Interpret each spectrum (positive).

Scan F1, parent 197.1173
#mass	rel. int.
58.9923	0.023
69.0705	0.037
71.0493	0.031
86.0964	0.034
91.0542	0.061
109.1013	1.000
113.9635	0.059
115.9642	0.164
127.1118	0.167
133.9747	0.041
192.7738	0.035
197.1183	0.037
Composition C11H17O3+; not identified further. Estimated probability 0.97. Elutes at 3.8 min.
Fragment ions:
m/z 91.0542 C7H7+ loss of C4H10O3
m/z 109.1013 C8H13+ loss of C3H4O3
m/z 127.1118 C8H15O+ loss of C3H2O2
m/z 197.1183 C11H17O3+ (precursor)

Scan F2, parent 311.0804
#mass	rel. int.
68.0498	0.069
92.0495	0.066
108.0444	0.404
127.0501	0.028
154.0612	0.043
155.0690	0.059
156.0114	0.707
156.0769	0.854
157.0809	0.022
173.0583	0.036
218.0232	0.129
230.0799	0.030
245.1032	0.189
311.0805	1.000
Sulfadimethoxine, C12H14N4O4S, [M+H]+, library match (level 2). SMILES COc1cc(NS(=O)(=O)c2ccc(N)cc2)nc(OC)n1 The isomer Sulfadoxine (COc1ncnc(NS(=O)(=O)c2ccc(N)cc2)c1OC) fits about as well. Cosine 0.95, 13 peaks. Elutes at 3.6 min.
Fragment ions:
m/z 92.0495 C6H6N+
m/z 108.0444 C6H6NO+
m/z 127.0501 C5H7N2O2+ loss of C7H8N2O2S
m/z 154.0612 C6H8N3O2+ loss of C6H7NO2S
m/z 156.0114 C6H6NO2S+ loss of C6H9N3O2
m/z 156.0769 C6H10N3O2+ loss of C6H5NO2S
m/z 218.0232 C6H8N3O4S+ loss of C6H7N
m/z 245.1032 C12H13N4O2+ loss of H2O2S
m/z 311.0805 C12H15N4O4S+ (precursor)

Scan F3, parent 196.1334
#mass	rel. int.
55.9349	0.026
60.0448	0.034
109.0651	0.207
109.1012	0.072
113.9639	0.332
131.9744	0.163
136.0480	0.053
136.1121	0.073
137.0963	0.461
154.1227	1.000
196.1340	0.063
Composition C11H18NO2+; not identified further. Estimated probability 1.00. Elutes at 3.3 min.
Fragment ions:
m/z 109.0651 C7H9O+ loss of C4H9NO
m/z 109.1012 C8H13+ loss of C3H5NO2
m/z 136.1121 C9H14N+ loss of C2H4O2
m/z 137.0963 C9H13O+ loss of C2H5NO
m/z 154.1227 C9H16NO+ loss of C2H2O
m/z 196.1340 C11H18NO2+ (precursor)

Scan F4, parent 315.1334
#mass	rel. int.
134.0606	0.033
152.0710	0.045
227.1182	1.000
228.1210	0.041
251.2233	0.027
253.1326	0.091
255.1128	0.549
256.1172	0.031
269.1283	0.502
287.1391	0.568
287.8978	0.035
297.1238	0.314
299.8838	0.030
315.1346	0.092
C17H19N2O4+; most likely C17H18N2O4 as [M+H]+. No structure assigned. Estimated probability 0.81. Elutes at 3.8 min.
Structure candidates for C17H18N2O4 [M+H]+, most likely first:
23% C=CC1=C(C)C(=O)NC1=Cc1[nH]c(C=O)c(CCC(=O)O)c1C
6% C=CC1=C(C)C(=Cc2[nH]c(C=O)c(CCC(=O)O)c2C)NC1=O
71% something else
Fragment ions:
m/z 152.0710 C8H10NO2+ loss of C9H9NO2
m/z 227.1182 C14H15N2O+ loss of C3H4O3
m/z 255.1128 C15H15N2O2+ loss of C2H4O2
m/z 269.1283 C16H17N2O2+ loss of CH2O2
m/z 287.1391 C16H19N2O3+ loss of CO
m/z 297.1238 C17H17N2O3+ loss of H2O
m/z 315.1346 C17H19N2O4+ (precursor)

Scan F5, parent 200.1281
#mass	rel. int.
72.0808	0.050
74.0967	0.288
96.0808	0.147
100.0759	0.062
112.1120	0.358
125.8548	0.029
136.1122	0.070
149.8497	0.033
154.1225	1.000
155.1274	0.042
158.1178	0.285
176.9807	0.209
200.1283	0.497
C10H18NO3+; most likely C10H17NO3 as [M+H]+. No structure assigned. Class: Carboxylic acids and derivatives. Estimated probability 0.97. Elutes at 3.3 min.
Structure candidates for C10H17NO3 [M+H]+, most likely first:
15% CC(=O)CC(C)=NC(C(=O)O)C(C)C (in silico)
85% something else
Fragment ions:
m/z 72.0808 C4H10N+ loss of C6H8O3
m/z 74.0967 C4H12N+ loss of C6H6O3
m/z 96.0808 C6H10N+ loss of C4H8O3
m/z 100.0759 C5H10NO+ loss of C5H8O2
m/z 112.1120 C7H14N+ loss of C3H4O3
m/z 136.1122 C9H14N+ loss of CH2O2 + H2O
m/z 154.1225 C9H16NO+ loss of CH2O2
m/z 158.1178 C8H16NO2+ loss of C2H2O
m/z 200.1283 C10H18NO3+ (precursor)

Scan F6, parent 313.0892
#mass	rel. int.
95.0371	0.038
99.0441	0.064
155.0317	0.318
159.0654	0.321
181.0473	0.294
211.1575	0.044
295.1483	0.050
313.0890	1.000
C12H18NaO8+; most likely C12H18O8 as [M+Na]+. No structure assigned. Estimated probability 0.99. Elutes at 3.5 min.
Structure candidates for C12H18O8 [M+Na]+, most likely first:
17% COC(=O)CCC(=O)OCCOC(=O)CCC(=O)OC
11% 2-(2-acetyloxypropanoyloxy)ethyl 2-acetyloxypropanoate, CC(=O)OC(C)C(=O)OCCOC(=O)C(C)OC(C)=O
10% 2,3-diacetyloxypropyl 2-acetyloxypropanoate, CC(=O)OCC(COC(=O)C(C)OC(C)=O)OC(C)=O
9% 2-(3-acetyloxypropanoyloxy)ethyl 3-acetyloxypropanoate, CC(=O)OCCC(=O)OCCOC(=O)CCOC(C)=O
53% something else
Fragment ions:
m/z 99.0441 C5H7O2+
m/z 155.0317 C5H8NaO4+ loss of C7H10O4
m/z 159.0654 C7H11O4+ loss of C5H7NaO4
m/z 181.0473 C7H10NaO4+ loss of C5H8O4
m/z 313.0890 C12H18NaO8+ (precursor)

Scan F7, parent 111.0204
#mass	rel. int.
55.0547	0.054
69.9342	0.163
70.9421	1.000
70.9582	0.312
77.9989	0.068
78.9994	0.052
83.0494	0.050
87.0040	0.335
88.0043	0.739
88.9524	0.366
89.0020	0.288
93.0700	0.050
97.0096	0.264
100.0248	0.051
Unassigned. Elutes at 3.4 min.

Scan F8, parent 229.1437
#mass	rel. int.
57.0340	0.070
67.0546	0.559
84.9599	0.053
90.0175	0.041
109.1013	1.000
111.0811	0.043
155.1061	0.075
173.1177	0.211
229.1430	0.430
C12H21O4+; most likely C12H20O4 as [M+H]+. No structure assigned. Estimated probability 0.97. Elutes at 3.3 min.
Fragment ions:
m/z 57.0340 C3H5O+ loss of C9H16O3
m/z 67.0546 C5H7+ loss of C7H14O4
m/z 109.1013 C8H13+ loss of C4H8O4
m/z 111.0811 C7H11O+ loss of C5H10O3
m/z 155.1061 C9H15O2+ loss of C3H6O2
m/z 173.1177 C9H17O3+ loss of C3H4O
m/z 229.1430 C12H21O4+ (precursor)

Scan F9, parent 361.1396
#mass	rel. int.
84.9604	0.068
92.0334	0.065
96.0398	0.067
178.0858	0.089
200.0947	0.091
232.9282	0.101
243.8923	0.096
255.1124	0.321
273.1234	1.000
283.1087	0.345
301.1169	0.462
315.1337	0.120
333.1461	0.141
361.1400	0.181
C18H21N2O6+; most likely C18H20N2O6 as [M+H]+. No structure assigned. Estimated probability 0.93. Elutes at 3.4 min.
Structure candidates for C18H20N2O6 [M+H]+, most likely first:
9% CC1=C(CCC(=O)O)C(=Cc2[nH]c(C=O)c(C)c2CCC(=O)O)NC1=O (in silico)
3% Cc1c(-c2[nH]c(C=O)c(CCC(=O)O)c2C)[nH]c(C=O)c1CCC(=O)O (in silico)
3% Cc1c(C=O)[nH]c(-c2[nH]c(C=O)c(C)c2CCC(=O)O)c1CCC(=O)O (in silico)
85% something else
Fragment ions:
m/z 92.0334 C2H6NO3+
m/z 178.0858 C10H12NO2+ loss of C8H9NO4
m/z 255.1124 C15H15N2O2+ loss of C3H6O4
m/z 273.1234 C15H17N2O3+ loss of C3H4O3
m/z 283.1087 C16H15N2O3+ loss of C2H6O3
m/z 315.1337 C17H19N2O4+ loss of CH2O2
m/z 361.1400 C18H21N2O6+ (precursor)

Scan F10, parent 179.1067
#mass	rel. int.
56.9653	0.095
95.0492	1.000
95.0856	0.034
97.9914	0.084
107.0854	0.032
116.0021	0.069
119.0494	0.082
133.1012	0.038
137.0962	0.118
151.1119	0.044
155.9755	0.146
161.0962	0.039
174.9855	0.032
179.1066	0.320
Composition C11H15O2+; not identified further. Estimated probability 1.00. Elutes at 3.9 min.
Fragment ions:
m/z 95.0492 C6H7O+ loss of C5H8O
m/z 119.0494 C8H7O+ loss of C3H8O
m/z 137.0962 C9H13O+ loss of C2H2O
m/z 151.1119 C10H15O+ loss of CO
m/z 179.1066 C11H15O2+ (precursor)

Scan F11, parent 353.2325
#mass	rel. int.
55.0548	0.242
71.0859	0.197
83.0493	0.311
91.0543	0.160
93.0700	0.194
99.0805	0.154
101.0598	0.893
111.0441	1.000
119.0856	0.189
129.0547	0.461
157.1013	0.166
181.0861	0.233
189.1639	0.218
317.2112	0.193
Composition C20H33O5+; not identified further. Estimated probability 1.00. Elutes at 3.9 min.
Fragment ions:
m/z 55.0548 C4H7+
m/z 71.0859 C5H11+
m/z 83.0493 C5H7O+
m/z 91.0543 C7H7+
m/z 93.0700 C7H9+
m/z 99.0805 C6H11O+
m/z 101.0598 C5H9O2+
m/z 111.0441 C6H7O2+
m/z 119.0856 C9H11+
m/z 129.0547 C6H9O3+
m/z 157.1013 C12H13+ loss of C8H20O5
m/z 181.0861 C10H13O3+ loss of C10H20O2
m/z 189.1639 C14H21+ loss of C6H12O5
m/z 317.2112 C20H29O3+ loss of 2 H2O

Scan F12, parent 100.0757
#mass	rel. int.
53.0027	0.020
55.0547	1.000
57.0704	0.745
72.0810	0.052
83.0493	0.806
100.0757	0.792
Composition C5H10NO+; not identified further. Estimated probability 1.00. Elutes at 3.4 min.
Fragment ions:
m/z 55.0547 C4H7+ loss of CH3NO
m/z 57.0704 C4H9+ loss of HNCO
m/z 72.0810 C4H10N+ loss of CO
m/z 83.0493 C5H7O+ loss of NH3
m/z 100.0757 C5H10NO+ (precursor)

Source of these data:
Organism or sample type: Mus musculus
Instrument: Q Exactive
Preparation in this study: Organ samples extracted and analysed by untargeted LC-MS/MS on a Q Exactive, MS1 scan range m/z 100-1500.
Material: lung
Sex: female
Data set: ABX 3D Mouse Plates 22-28
